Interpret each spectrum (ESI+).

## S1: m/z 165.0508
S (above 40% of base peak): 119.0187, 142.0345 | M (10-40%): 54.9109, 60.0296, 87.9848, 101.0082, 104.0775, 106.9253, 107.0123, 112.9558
No annotation. Retention time: 2.5 min.

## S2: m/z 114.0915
S (above 40% of base peak): 114.0913 [C6H12NO+ (precursor)] | M (10-40%): 79.0543 [C6H7+ loss of H2O + NH3], 96.0806 [C6H10N+ loss of H2O] | W (below 10%): 50.9429, 69.0698 [C5H9+ loss of CH3NO], 79.9770, 80.9570, 96.0840, 97.0646 [C6H9O+ loss of NH3]
Composition C6H12NO+; not identified further. (p = 1.00). Retention time: 5.7 min.

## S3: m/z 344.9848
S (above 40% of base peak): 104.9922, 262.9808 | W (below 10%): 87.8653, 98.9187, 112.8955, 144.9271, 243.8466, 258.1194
Not annotated. Retention time: 5.8 min.

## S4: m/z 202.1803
S (above 40% of base peak): 102.0913 [C5H12NO+], 202.1798 [C11H24NO2+ (precursor)] | M (10-40%): 81.0698 [C6H9+], 85.0646 [C5H9O+], 123.1166 [C9H15+ loss of C2H9NO2] | W (below 10%): 67.0540 [C5H7+], 79.0544, 84.0806 [C5H10N+ tetrahydropyridinium (piperidine type)], 89.0461, 146.1172 [C7H16NO2+ loss of C4H8]
[M+H]+ of 4-Hydroxy-1-(2-hydroxyethyl)-2,2,6,6-tetramethylpiperidine (C11H23NO2); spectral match. CC1(C)CC(O)CC(C)(C)N1CCO. Retention time: 1.7 min.

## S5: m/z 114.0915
S (above 40% of base peak): 114.0912 [C6H12NO+ (precursor)] | M (10-40%): 79.0542 [C6H7+ loss of H2O + NH3], 96.0808 [C6H10N+ loss of H2O] | W (below 10%): 67.0036, 70.0062, 72.0808 [C4H10N+ loss of C2H2O], 75.1051, 97.0647 [C6H9O+ loss of NH3]
Composition C6H12NO+; not identified further. (p = 1.00). Retention time: 3.0 min.

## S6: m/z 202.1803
S (above 40% of base peak): 102.0913 [C5H12NO+], 202.1797 [C11H24NO2+ (precursor)] | M (10-40%): 84.0808 [C5H10N+ tetrahydropyridinium (piperidine type)], 85.0648 [C5H9O+] | W (below 10%): 80.0273, 81.0699 [C6H9+], 90.0203, 121.0457, 123.1166 [C9H15+ loss of C2H9NO2], 133.1399, 146.1173 [C7H16NO2+ loss of C4H8]
Putatively 4-Hydroxy-1-(2-hydroxyethyl)-2,2,6,6-tetramethylpiperidine (C11H23NO2, [M+H]+): CC1(C)CC(O)CC(C)(C)N1CCO. Retention time: 1.6 min.

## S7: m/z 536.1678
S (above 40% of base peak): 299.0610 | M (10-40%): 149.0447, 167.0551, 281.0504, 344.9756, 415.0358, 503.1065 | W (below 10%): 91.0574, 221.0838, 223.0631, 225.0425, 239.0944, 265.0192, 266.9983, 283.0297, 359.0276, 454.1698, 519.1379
No annotation. Retention time: 0.7 min.

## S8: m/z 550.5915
S (above 40% of base peak): 550.5913 [C37H76NO+ (precursor)] | M (10-40%): 267.2676 [C18H35O+] | W (below 10%): 67.0542 [C5H7+], 71.0491 [C4H7O+], 71.0854 [C5H11+], 81.0697 [C6H9+], 83.0854 [C6H11+], 85.0649 [C5H9O+], 85.1010 [C6H13+], 95.0855 [C7H11+], 97.1010 [C7H13+], 109.1010 [C8H13+], 112.8955, 271.9130, 284.3309 [C19H42N+], 298.3105 [C19H40NO+], 298.3461 [C20H44N+], 463.9391
Composition C37H76NO+; not identified further. (p = 0.92). Retention time: 1.5 min.

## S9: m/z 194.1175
S (above 40% of base peak): 107.0491 [C7H7O+ loss of C4H9NO], 135.0439 [C8H7O2+ loss of C3H9N], 194.1174 [C11H16NO2+ (precursor)] | W (below 10%): 67.9898, 97.8697
Composition C11H16NO2+; not identified further. (p = 0.94). Retention time: 7.0 min.

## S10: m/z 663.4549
S (above 40% of base peak): 327.0773, 383.1399 [C22H24O4P+], 439.2025 [C26H32O4P+], 495.2650 [C30H40O4P+], 551.3276 [C34H48O4P+], 607.3901 [C38H56O4P+ loss of C4H8] | M (10-40%): 663.4528 [C42H64O4P+ (precursor)] | W (below 10%): 55.0287, 251.0462
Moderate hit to Tris(2,4-di-tert-butylphenyl)phosphate, CC(C)(C)c1ccc(OP(=O)(Oc2ccc(C(C)(C)C)cc2C(C)(C)C)Oc2ccc(C(C)(C)C)cc2C(C)(C)C)c(C(C)(C)C)c1; C42H63O4P as [M+H]+. The formula is firmer than the structure. Retention time: 0.8 min.

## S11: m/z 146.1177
S (above 40% of base peak): 86.0964 [C5H12N+ loss of C2H4O2] | M (10-40%): 104.9921, 146.1173 [C7H16NO2+ (precursor)] | W (below 10%): 52.9337, 131.0381
Composition C7H16NO2+; not identified further. (p = 0.98). Retention time: 2.2 min.

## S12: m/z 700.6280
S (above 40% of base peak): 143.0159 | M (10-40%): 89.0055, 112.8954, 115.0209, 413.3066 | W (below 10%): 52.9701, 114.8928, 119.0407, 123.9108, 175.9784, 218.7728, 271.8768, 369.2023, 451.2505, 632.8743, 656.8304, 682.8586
Unassigned. Retention time: 3.1 min.

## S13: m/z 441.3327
S (above 40% of base peak): 441.3312 [C24H45N2O5+ (precursor)] | M (10-40%): 140.1432 [C9H18N+], 184.1692 [C11H22NO+], 341.2425 [C18H33N2O4+] | W (below 10%): 81.0698, 84.0808 [C5H10N+], 85.0648 [C5H9O+], 112.8954, 123.1166 [C9H15+], 145.0494, 202.1069 [C9H16NO4+], 301.2108 [C15H29N2O4+], 302.1953 [C15H28NO5+]
Ion C24H45N2O5+, likely [M+H]+ of C24H44N2O5; structure open. (p = 0.95). Retention time: 1.1 min.

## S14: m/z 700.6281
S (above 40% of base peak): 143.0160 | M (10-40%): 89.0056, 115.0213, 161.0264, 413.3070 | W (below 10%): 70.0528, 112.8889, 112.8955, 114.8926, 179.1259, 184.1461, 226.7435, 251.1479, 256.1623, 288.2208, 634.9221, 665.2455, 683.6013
Unassigned. Retention time: 2.7 min.

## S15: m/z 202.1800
S (above 40% of base peak): 102.0913 [C5H12NO+], 202.1798 [C11H24NO2+ (precursor)] | M (10-40%): 84.0808 [C5H10N+ tetrahydropyridinium (piperidine type)], 85.0648 [C5H9O+] | W (below 10%): 81.0700 [C6H9+], 123.1165 [C9H15+ loss of C2H9NO2]
C11H23NO2, seen as [M+H]+. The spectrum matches 4-Hydroxy-1-(2-hydroxyethyl)-2,2,6,6-tetramethylpiperidine, CC1(C)CC(O)CC(C)(C)N1CCO (MSI level 2). Retention time: 1.5 min.

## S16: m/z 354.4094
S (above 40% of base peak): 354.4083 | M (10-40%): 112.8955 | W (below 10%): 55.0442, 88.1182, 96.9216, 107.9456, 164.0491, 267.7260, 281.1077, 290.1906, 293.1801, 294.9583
Not annotated. Retention time: 3.0 min.

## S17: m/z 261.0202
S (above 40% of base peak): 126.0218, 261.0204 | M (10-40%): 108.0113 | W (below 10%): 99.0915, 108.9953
No confident match or formula. Retention time: 1.4 min.

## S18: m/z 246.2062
S (above 40% of base peak): 146.1173 [C7H16NO2+], 246.2057 [C13H28NO3+ (precursor)] | M (10-40%): 84.0808 [C5H10N+], 106.0862 [C4H12NO2+] | W (below 10%): 81.0699 [C6H9+], 85.0648 [C5H9O+], 102.0913 [C5H12NO+], 123.1167 [C9H15+], 190.1432
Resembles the [M+H]+ spectrum of 4-Hydroxy-1-(2-hydroxyethyl)-2,2,6,6-tetramethylpiperidine (CC1(C)CC(O)CC(C)(C)N1CCO, m/z 202.1802); the precursor differs by +C2H4O. (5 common, 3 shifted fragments) Ion C13H28NO3+, neutral C13H27NO3. The scaffold is a hypothesis. Retention time: 1.3 min.

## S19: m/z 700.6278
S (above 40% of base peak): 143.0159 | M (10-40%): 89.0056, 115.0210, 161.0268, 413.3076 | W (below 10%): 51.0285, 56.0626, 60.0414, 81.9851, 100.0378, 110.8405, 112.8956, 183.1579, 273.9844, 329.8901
No annotation. Retention time: 3.1 min.

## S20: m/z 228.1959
S (above 40% of base peak): 81.0699 [C6H9+], 95.0855 [C7H11+], 109.1011 [C8H13+] | M (10-40%): 67.0542 [C5H7+], 69.0698 [C5H9+], 83.0854 [C6H11+], 93.0698 [C7H9+], 97.1011 [C7H13+], 119.0854 [C9H11+], 133.1008 [C10H13+ loss of C3H13NO2], 175.1476 [C13H19+ loss of 2 H2O + NH3], 193.1582 [C13H21O+ loss of H2O + NH3] | W (below 10%): 79.0540 [C6H7+], 91.0540 [C7H7+], 97.0645 [C6H9O+], 105.0696 [C8H9+], 123.1165 [C9H15+], 147.1164 [C11H15+ loss of C2H11NO2]
Composition C13H26NO2+; not identified further. Likely class: Fatty Acyls. (p = 1.00). Retention time: 0.8 min.

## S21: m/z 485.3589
S (above 40% of base peak): 102.0913 [C5H12NO+], 485.3571 [C26H49N2O6+ (precursor)] | M (10-40%): 123.1167 [C9H15+], 184.1693 [C11H22NO+], 302.1956 [C15H28NO5+] | W (below 10%): 53.9280, 81.0696 [C6H9+], 84.0807 [C5H10N+], 126.0216, 128.1064 [C7H14NO+], 145.0489, 202.1071 [C9H16NO4+], 385.2682 [C20H37N2O5+], 392.4262, 393.4261, 466.4959, 467.3000, 467.5001
Ion C26H49N2O6+, likely [M+H]+ of C26H48N2O6; structure open. (p = 0.95). Retention time: 0.8 min.
Ranked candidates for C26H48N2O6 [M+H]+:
- CC1(C)CC(OC(=O)CCC(=O)OC2CC(C)(C)N(CCO)C(C)(C)C2)CC(C)(C)N1CCO: 49%
- CCON1C(C)(C)CC(OC(=O)CCC(=O)OC2CC(C)(C)N(OCC)C(C)(C)C2)CC1(C)C: 5%
- other: 46%

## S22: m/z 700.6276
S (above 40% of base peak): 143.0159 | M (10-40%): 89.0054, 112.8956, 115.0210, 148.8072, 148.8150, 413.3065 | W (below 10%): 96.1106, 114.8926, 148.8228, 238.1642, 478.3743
Unknown. Retention time: 3.4 min.

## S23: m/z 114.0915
S (above 40% of base peak): 114.0912 [C6H12NO+ (precursor)] | M (10-40%): 79.0542 [C6H7+ loss of H2O + NH3], 96.0808 [C6H10N+ loss of H2O] | W (below 10%): 69.0697 [C5H9+ loss of CH3NO], 101.8506, 105.9993
Ion C6H12NO+, likely [M+H]+ of C6H11NO; structure open. (p = 0.94). Retention time: 2.4 min.
Ranked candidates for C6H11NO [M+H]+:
- Caprolactam, OC1=NCCCCC1: 41%
- Cyclohexanone oxime, ON=C1CCCCC1: 24%
- other: 35%

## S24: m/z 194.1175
S (above 40% of base peak): 107.0491 [C7H7O+ loss of C4H9NO], 135.0439 [C8H7O2+ loss of C3H9N], 194.1172 [C11H16NO2+ (precursor)] | W (below 10%): 57.9241, 69.9706, 76.9873, 95.0491 [C6H7O+ loss of C5H9NO]
Composition C11H16NO2+; not identified further. (p = 1.00). Retention time: 6.2 min.

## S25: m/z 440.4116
S (above 40% of base peak): 283.2624 [C18H35O2+], 340.3201 [C21H42NO2+], 440.4096 [C27H54NO3+ (precursor)] | M (10-40%): 102.0913 [C5H12NO+] | W (below 10%): 81.0699 [C6H9+], 83.0852, 84.0807 [C5H10N+], 85.0649 [C5H9O+], 95.0852, 123.1166 [C9H15+], 125.0958 [C8H13O+], 128.1068, 142.1225 [C8H16NO+], 300.2889 [C18H38NO2+], 336.3615 [C23H46N+], 338.3773 [C23H48N+], 354.3721 [C23H48NO+ loss of C4H6O2], 422.4340
Ion C27H54NO3+, likely [M+H]+ of C27H53NO3; structure open. (p = 0.95). Retention time: 0.7 min.
Ranked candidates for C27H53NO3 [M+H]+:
- CCCCCCCCCCCCCCCC(=O)OCCN1C(C)(C)CC(O)CC1(C)C (in silico): 20%
- other: 80%

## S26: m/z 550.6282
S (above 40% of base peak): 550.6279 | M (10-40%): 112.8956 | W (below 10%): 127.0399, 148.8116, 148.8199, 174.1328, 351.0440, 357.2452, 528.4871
Unassigned. Retention time: 4.5 min.

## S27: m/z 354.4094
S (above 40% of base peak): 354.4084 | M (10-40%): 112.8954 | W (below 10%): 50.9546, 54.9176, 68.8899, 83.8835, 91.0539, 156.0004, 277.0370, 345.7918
Unassigned. Retention time: 3.2 min.

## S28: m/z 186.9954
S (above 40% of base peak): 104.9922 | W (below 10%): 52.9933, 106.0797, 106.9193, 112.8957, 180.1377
Not annotated. Retention time: 5.1 min.

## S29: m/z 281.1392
S (above 40% of base peak): 107.0855 [C8H11+], 135.0803 [C9H11O+] | M (10-40%): 69.0335 [C4H5O+], 83.0490 [C5H7O+], 85.0283 [C4H5O2+], 91.0542 [C7H7+], 105.0699 [C8H9+] | W (below 10%): 73.0647 [C4H9O+], 81.0333 [C5H5O+], 91.0388 [C3H7O3+], 99.0438 [C5H7O2+], 109.0646 [C7H9O+], 111.0439 [C6H7O2+], 119.0602, 119.0852 [C9H11+], 129.0543 [C6H9O3+], 133.0642, 147.0648
Composition C15H21O5+; not identified further. (p = 1.00). Retention time: 0.8 min.
Ranked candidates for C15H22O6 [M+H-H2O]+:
- Cc1ccc(C2OC(CO)C(O)C(C(O)CO)O2)cc1C: 27%
- Cc1ccc(C2OCC(O)C(C(O)C(O)CO)O2)cc1C: 9%
- Cc1ccc(C2OCC(O)C(C(O)C(O)CO)O2)c(C)c1: 7%
- other: 57%

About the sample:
MS platform: Thermo Fusion
Material: metabolite standards
Method: positive ion mode
Run type: standard
Dataset: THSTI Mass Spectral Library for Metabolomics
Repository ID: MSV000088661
